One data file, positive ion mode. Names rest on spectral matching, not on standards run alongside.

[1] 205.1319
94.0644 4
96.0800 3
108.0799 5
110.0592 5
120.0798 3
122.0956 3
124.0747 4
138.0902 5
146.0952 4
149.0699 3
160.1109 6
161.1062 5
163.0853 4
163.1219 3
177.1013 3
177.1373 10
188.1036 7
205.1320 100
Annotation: Composition C12H17N2O+; not identified further. (p = 0.99). It comes off at 3.1 min.

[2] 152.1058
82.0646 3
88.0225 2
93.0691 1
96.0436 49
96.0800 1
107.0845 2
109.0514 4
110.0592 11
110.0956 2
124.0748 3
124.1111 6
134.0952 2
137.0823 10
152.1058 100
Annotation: Composition C9H14NO+; not identified further. (p = 1.00). It comes off at 3.1 min.

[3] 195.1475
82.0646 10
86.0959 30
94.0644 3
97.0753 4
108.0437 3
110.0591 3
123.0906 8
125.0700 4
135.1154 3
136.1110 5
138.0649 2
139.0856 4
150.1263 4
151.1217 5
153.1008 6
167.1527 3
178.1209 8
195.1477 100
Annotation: Peaks explained: 178.1209 C11H16NO+, 123.0906 C7H11N2+, 86.0959 C5H12N+, 82.0646 C5H8N+. Ion formula probably C11H19N2O+. (p = 0.59). It comes off at 3.1 min.

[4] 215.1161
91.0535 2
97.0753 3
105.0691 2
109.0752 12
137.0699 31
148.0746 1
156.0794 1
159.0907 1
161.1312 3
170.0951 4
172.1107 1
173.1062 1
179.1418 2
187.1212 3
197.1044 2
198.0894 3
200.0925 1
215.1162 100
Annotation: Fragment formulas: 137.0699 C7H9N2O+, 109.0752 C6H9N2+. Ion C13H15N2O+, likely [M+H]+ of C13H14N2O; structure open. (p = 0.93). It comes off at 3.1 min.
Possible structures for C13H14N2O [M+H]+ (probability): Butrepyrazinone, Cc1nc(Cc2ccccc2)c(=O)[nH]c1C, p=36%; 6-benzyl-3,5-dimethyl-1H-pyrazin-2-one, Cc1nc(C)c(=O)[nH]c1Cc1ccccc1, p=4%; not listed, p=60%

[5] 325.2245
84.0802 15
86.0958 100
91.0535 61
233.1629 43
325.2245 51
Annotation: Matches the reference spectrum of Denatonium. Formula C21H29N2O, ion [M]+, structure CC[N+](CC)(CC(=O)Nc1c(C)cccc1C)Cc1ccccc1. Belongs to Carboxylic acids and derivatives. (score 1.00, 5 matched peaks). It comes off at 3.1 min.

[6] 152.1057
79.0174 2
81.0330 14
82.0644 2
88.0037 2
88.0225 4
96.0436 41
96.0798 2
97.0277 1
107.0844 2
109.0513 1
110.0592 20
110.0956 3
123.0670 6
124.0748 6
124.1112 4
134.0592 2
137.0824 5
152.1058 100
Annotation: Ion C9H14NO+, likely [M+H]+ of C9H13NO; structure open. (p = 0.79). It comes off at 3.2 min.

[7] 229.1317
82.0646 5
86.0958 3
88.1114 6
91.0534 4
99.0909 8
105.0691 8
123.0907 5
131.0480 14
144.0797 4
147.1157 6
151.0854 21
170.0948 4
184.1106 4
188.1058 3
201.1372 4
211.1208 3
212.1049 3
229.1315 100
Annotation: Ion C14H17N2O+, likely [M+H]+ of C14H16N2O; structure open. (p = 0.78). It comes off at 3.2 min.

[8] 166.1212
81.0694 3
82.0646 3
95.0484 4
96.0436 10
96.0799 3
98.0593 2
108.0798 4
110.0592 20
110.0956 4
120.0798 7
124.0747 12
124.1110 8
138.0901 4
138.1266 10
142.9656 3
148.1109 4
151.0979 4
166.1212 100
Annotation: Peaks explained: 138.1266 C9H16N+, 124.1110 C8H14N+, 124.0747 C7H10NO+, 120.0798 C8H10N+, 110.0592 C6H8NO+, 96.0436 C5H6NO+. Composition C10H16NO+; not identified further. (p = 0.99). It comes off at 3.3 min.

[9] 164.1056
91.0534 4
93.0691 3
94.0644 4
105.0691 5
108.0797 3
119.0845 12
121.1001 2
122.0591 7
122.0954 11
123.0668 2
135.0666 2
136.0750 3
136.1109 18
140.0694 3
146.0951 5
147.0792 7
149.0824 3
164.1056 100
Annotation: Ion C10H14NO+, likely [M+H]+ of C10H13NO; structure open. (p = 0.75). It comes off at 3.3 min.

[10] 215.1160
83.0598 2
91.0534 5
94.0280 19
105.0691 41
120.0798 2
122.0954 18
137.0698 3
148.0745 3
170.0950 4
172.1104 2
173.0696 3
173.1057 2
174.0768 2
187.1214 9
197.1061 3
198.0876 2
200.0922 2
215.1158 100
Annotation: Ion C13H15N2O+, likely [M+H]+ of C13H14N2O; structure open. (p = 0.81). It comes off at 3.3 min.

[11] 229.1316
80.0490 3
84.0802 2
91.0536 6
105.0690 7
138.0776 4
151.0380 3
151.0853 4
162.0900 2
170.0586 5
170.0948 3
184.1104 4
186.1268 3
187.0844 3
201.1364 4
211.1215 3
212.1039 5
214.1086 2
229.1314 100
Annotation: Ion C14H17N2O+, likely [M+H]+ of C14H16N2O; structure open. (p = 0.78). It comes off at 3.3 min.

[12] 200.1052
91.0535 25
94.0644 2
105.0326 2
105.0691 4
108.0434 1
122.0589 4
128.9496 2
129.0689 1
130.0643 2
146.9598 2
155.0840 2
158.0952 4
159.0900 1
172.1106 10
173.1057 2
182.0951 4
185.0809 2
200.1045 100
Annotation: Assigned ions: 172.1106 C12H14N+, 158.0952 C11H12N+, 91.0535 C7H7+. Composition C13H14NO+; not identified further. (p = 0.99). It comes off at 3.3 min.

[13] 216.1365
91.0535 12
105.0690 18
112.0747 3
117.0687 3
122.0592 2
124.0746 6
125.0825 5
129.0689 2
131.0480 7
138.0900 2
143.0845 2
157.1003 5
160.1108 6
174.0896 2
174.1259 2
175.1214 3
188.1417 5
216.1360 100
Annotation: Peaks explained: 131.0480 C9H7O+, 124.0746 C7H10NO+, 105.0690 C8H9+, 91.0535 C7H7+. Ion C14H18NO+, likely [M+H]+ of C14H17NO; structure open. (p = 0.82). It comes off at 3.6 min.

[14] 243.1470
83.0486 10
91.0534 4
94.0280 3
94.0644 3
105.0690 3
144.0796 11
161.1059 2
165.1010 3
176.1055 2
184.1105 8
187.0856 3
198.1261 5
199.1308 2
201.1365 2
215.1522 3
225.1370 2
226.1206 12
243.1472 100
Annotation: Peaks explained: 226.1206 C15H16NO+, 198.1261 C14H16N+, 184.1105 C13H14N+, 144.0796 C10H10N+, 91.0534 C7H7+, 83.0486 C5H7O+. Ion C15H19N2O+, likely [M+H]+ of C15H18N2O; structure open. (p = 0.82). It comes off at 3.6 min.

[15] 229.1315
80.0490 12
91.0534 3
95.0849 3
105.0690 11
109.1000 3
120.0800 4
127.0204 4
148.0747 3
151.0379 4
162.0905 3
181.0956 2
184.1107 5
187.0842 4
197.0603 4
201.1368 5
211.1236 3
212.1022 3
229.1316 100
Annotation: Composition C14H17N2O+; not identified further. (p = 0.99). It comes off at 3.6 min.

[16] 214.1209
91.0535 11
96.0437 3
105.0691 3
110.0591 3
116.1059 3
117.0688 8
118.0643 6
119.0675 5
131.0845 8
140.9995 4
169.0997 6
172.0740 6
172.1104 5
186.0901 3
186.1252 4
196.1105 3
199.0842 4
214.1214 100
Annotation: Composition C14H16NO+; not identified further. (p = 0.91). It comes off at 3.6 min.

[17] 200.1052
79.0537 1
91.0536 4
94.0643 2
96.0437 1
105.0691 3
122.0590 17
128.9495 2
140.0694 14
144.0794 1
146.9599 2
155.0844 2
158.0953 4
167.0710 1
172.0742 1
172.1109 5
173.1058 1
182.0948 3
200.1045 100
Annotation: Assigned ions: 172.1109 C12H14N+, 158.0953 C11H12N+, 122.0590 C7H8NO+. Composition C13H14NO+; not identified further. (p = 0.99). It comes off at 3.6 min.

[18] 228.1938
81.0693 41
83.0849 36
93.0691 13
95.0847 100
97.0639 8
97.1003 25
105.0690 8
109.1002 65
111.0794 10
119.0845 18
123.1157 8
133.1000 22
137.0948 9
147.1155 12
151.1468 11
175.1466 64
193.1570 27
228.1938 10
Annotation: Fragments: 109.1002 C8H13+, 95.0847 C7H11+. Composition C13H26NO2+; not identified further. Class: Fatty Acyls. (p = 1.00). It comes off at 3.8 min.

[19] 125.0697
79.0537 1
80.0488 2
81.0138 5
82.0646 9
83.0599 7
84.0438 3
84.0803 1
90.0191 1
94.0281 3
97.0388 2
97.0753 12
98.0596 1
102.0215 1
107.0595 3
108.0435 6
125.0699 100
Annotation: Fragment formulas: 97.0753 C5H9N2+, 82.0646 C5H8N+. Ion C6H9N2O+, likely [M+H]+ of C6H8N2O; structure open. (p = 0.90). It comes off at 3.9 min.
Possible structures for C6H8N2O [M+H]+ (probability): 5-ethyl-1H-pyrimidin-2-one, CCc1cnc(=O)[nH]c1, p=10%; 5-prop-2-enyl-1H-imidazol-4-ol, C=CCc1[nH]cnc1O, p=4%; not listed, p=86%

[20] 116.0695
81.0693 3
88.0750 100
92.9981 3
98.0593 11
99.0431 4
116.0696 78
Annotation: Peaks explained: 98.0593 C5H8NO+, 88.0750 C4H10NO+. Composition C5H10NO2+; not identified further. (p = 1.00). It comes off at 4.0 min.

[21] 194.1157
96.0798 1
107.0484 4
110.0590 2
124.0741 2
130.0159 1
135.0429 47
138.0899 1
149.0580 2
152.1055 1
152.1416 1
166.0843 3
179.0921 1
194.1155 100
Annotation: Composition C11H16NO2+; not identified further. (p = 0.99). It comes off at 4.1 min.

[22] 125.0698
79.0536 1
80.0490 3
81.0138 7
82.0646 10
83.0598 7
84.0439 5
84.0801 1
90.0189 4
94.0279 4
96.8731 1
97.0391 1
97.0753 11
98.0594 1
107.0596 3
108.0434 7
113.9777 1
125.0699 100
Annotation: Composition C6H9N2O+; not identified further. (p = 1.00). It comes off at 4.1 min.

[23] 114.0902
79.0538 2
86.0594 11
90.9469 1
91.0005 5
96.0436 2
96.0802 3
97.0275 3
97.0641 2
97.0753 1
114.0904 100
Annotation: Ion C6H12NO+, likely [M+H]+ of C6H11NO; structure open. (p = 0.97). It comes off at 4.2 min.

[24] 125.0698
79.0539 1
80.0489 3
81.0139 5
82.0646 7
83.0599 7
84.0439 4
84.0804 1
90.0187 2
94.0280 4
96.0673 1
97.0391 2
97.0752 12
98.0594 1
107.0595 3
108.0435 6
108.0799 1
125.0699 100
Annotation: Composition C6H9N2O+; not identified further. (p = 1.00). It comes off at 4.2 min.

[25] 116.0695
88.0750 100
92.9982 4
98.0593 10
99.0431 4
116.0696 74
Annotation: Composition C5H10NO2+; not identified further. (p = 1.00). It comes off at 4.3 min.

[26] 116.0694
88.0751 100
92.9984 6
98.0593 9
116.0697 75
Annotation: Composition C5H10NO2+; not identified further. (p = 1.00). It comes off at 4.6 min.

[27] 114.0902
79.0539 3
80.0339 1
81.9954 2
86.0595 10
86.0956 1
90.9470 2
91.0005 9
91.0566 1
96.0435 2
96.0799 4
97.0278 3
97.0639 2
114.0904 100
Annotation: Ion C6H12NO+, likely [M+H]+ of C6H11NO; structure open. (p = 0.97). It comes off at 4.6 min.

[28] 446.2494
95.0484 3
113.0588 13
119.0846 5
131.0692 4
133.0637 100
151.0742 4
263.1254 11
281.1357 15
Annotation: Peaks explained: 281.1357 C15H21O5+, 133.0637 C9H9O+. Ion C25H36NO6+, likely [M+NH4]+ of C25H32O6; structure open. (p = 0.91). It comes off at 4.8 min.
Possible structures for C25H32O6 [M+NH4]+ (probability): Cc1ccc(C2OC3COC(c4ccc(C(C)C)cc4)OC3C(C(O)CO)O2)cc1C, p=18%; Cc1ccc(C2OCC3OC(c4ccc(C(C)C)cc4)OC(C(O)CO)C3O2)cc1C, p=10%; Cc1ccc(C2OC(C(O)CO)C3OC(c4ccc(C)c(C)c4)OC(C)C3O2)cc1C, p=5%; not listed, p=67%

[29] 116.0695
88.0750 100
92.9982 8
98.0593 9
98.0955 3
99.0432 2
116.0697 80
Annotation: Composition C5H10NO2+; not identified further. (p = 1.00). It comes off at 4.9 min.

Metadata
Organism or sample type: Homo sapiens
Acquired on: Q Exactive
Material: tooth powder
Extract: methanol-water (1:1)
Method: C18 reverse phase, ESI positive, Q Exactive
Clinical group: no disease reported
Study: phase2 1000 teeth
